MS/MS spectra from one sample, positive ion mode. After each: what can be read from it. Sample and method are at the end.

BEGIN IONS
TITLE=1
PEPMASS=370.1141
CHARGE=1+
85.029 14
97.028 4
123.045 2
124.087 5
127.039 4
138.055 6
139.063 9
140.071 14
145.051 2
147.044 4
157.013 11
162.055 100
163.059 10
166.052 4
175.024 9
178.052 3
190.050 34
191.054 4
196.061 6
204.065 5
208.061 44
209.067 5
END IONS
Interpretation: C16H20NO9+; most likely C16H19NO9 as [M+H]+. No structure assigned. It comes off at 1.5 min.
Annotated peaks: 85.029 C4H5O2+; 97.028 C5H5O2+; 127.039 C6H7O3+; 138.055 C7H8NO2+; 140.071 C7H10NO2+; 147.044 C9H7O2+; 157.013 C6H5O5+; 162.055 C9H8NO2+; 175.024 C6H7O6+; 190.050 C10H8NO3+; 196.061 C9H10NO4+; 204.065 C11H10NO3+; 208.061 C10H10NO4+
Structure candidates for C16H19NO9 [M+H]+, most likely first: 7-hydroxy-2-oxindole-3-acetic acid beta-glucoside, O=C(O)CC1C(=O)Nc2c(OC3OC(CO)C(O)C(O)C3O)cccc21, p=14%; other, p=86%

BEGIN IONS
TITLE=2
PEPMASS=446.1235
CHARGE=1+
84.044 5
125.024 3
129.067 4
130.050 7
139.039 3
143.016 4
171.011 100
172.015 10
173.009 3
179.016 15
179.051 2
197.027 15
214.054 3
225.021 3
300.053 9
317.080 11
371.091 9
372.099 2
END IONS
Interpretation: C17H24N3O9S+; most likely C17H23N3O9S as [M+H]+. No structure assigned. It comes off at 1.6 min.
Annotated peaks: 84.044 C4H6NO+; 130.050 C5H8NO3+; 143.016 C6H7O2S+; 171.011 C7H7O3S+; 179.016 C9H7O2S+; 197.027 C9H9O3S+; 300.053 C12H14NO6S+; 317.080 C12H17N2O6S+; 371.091 C15H19N2O7S+ (loss of C2H5NO2)
Structure candidates for C17H23N3O9S [M+H]+, most likely first: COc1cc(O)cc(SCC(NC(=O)CCC(N)C(=O)O)C(=O)NCC(=O)O)c1O, p=7%; Cc1c(O)cc(O)c(O)c1SCC(NC(=O)CCC(N)C(=O)O)C(=O)NCC(=O)O (in silico), p=4%; Cc1cc(O)c(O)c(O)c1SCC(NC(=O)CCC(N)C(=O)O)C(=O)NCC(=O)O (in silico), p=4%; Cc1c(SCC(NC(=O)CCC(N)C(=O)O)C(=O)NCC(=O)O)cc(O)c(O)c1O (in silico), p=3%; other, p=82%

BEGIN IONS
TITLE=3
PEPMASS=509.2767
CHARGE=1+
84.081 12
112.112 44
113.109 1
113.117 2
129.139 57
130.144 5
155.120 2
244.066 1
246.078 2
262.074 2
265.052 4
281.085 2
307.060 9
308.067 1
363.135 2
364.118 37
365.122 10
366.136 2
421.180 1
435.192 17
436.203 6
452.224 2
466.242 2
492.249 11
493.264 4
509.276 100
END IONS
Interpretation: C28H37N4O5+; most likely C28H36N4O5 as [M+H]+. No structure assigned. It comes off at 1.6 min.
Annotated peaks: 84.081 C5H10N+; 112.112 C7H14N+; 129.139 C7H17N2+; 307.060 C18H11O5+; 364.118 C21H18NO5+; 435.192 C25H27N2O5+ (loss of C3H10N2); 492.249 C28H34N3O5+ (loss of NH3); 509.276 C28H37N4O5+ precursor

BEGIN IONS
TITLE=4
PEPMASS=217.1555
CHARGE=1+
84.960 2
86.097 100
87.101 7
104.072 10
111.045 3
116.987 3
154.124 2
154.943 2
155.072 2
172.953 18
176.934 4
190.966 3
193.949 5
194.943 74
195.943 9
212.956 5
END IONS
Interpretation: C10H21N2O3+; most likely C10H20N2O3 as [M+H]+. No structure assigned. It comes off at 1.2 min.
Annotated peaks: 86.097 C5H12N+; 104.072 C4H10NO2+

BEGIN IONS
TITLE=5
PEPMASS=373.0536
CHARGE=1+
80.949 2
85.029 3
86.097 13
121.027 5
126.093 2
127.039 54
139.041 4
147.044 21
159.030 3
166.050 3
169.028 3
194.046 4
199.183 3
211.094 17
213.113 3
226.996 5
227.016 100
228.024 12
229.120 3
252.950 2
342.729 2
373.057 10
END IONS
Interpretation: Unassigned. It comes off at 1.5 min.

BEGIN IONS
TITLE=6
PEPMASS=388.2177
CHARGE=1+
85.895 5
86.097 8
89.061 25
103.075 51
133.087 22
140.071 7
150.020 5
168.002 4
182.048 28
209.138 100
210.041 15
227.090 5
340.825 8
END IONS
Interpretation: C15H34NO10+; most likely C15H30O10 as [M+NH4]+. No structure assigned. It comes off at 1.3 min.
Annotated peaks: 89.061 C4H9O2+; 103.075 C5H11O2+; 209.138 C9H21O5+
Structure candidates for C15H30O10 [M+NH4]+, most likely first: COCCOCCOCCOCCOC1OC(CO)C(O)C(O)C1O (in silico), p=22%; other, p=78%

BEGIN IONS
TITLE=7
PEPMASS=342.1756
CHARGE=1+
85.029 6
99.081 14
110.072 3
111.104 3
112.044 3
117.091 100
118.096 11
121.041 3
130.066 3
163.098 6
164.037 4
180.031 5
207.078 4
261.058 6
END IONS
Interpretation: C13H28NO9+; most likely C13H24O9 as [M+NH4]+. No structure assigned. It comes off at 1.1 min.
Annotated peaks: 85.029 C4H5O2+; 99.081 C6H11O+; 117.091 C6H13O2+

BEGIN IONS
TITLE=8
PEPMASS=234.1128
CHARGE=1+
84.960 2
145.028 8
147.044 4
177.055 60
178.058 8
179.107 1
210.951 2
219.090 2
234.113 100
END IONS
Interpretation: Composition C13H16NO3+; not identified further. It comes off at 1.6 min.
Annotated peaks: 145.028 C9H5O2+ (loss of C4H11NO); 147.044 C9H7O2+ (loss of C4H9NO); 177.055 C10H9O3+ (loss of C3H7N); 234.113 C13H16NO3+ precursor

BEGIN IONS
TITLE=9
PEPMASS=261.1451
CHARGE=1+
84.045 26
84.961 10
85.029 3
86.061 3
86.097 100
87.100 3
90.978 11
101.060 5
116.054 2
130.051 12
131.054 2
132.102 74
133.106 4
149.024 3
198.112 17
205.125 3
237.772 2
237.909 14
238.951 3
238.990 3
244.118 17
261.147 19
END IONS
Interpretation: Level 2: gamma-Glutamylleucine | C11H20N2O5 | [M+H]+ | OC(CCC(N)C(=O)O)=NC(CC(C)C)C(=O)O Stereochemistry is not determined. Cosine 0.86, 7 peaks. It comes off at 1.2 min.
Annotated peaks: 84.045 C4H6NO+; 86.061 C4H8NO+; 86.097 C5H12N+; 132.102 C6H14NO2+; 198.112 C10H16NO3+ (loss of CH5NO2); 244.118 C11H18NO5+ (loss of NH3); 261.147 C11H21N2O5+ precursor

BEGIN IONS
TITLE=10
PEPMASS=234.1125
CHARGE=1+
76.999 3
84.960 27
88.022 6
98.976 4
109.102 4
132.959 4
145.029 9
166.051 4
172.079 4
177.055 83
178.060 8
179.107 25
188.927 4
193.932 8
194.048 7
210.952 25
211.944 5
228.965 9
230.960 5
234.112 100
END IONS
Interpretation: Composition C13H16NO3+; not identified further. It comes off at 1.1 min.
Annotated peaks: 109.102 C8H13+; 145.029 C9H5O2+ (loss of C4H11NO); 177.055 C10H9O3+ (loss of C3H7N); 179.107 C11H15O2+ (loss of C2HNO); 234.112 C13H16NO3+ precursor

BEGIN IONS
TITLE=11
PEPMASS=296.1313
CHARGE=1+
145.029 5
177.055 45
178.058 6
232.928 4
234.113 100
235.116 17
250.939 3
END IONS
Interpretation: C15H22NO3S+; most likely C15H22NO3S as [M]+. No structure assigned. It comes off at 1.6 min.
Annotated peaks: 145.029 C9H5O2+; 177.055 C10H9O3+; 234.113 C13H16NO3+ (loss of C2H6S)
Structure candidates for C15H22NO3S [M]+, most likely first: COc1cc(C=CC(=O)NCCC[S+](C)C)ccc1O (in silico), p=23%; other, p=77%

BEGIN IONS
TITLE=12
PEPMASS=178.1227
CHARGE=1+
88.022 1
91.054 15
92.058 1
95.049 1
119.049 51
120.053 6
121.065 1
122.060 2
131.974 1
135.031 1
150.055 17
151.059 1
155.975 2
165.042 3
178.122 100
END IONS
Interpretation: Composition C11H16NO+; not identified further. It comes off at 1.3 min.
Annotated peaks: 91.054 C7H7+ (loss of C4H9NO); 119.049 C8H7O+ (loss of C3H9N); 178.122 C11H16NO+ precursor

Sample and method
Organism or sample type: Zea mays
Mass spectrometer: Q-Exactive
Preparation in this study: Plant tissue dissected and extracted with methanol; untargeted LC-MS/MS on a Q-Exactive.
Extract: methanol
Material: corn plant tissue
Treatment: untreated control
Study: Corn-Bacillus Interaction V
Repository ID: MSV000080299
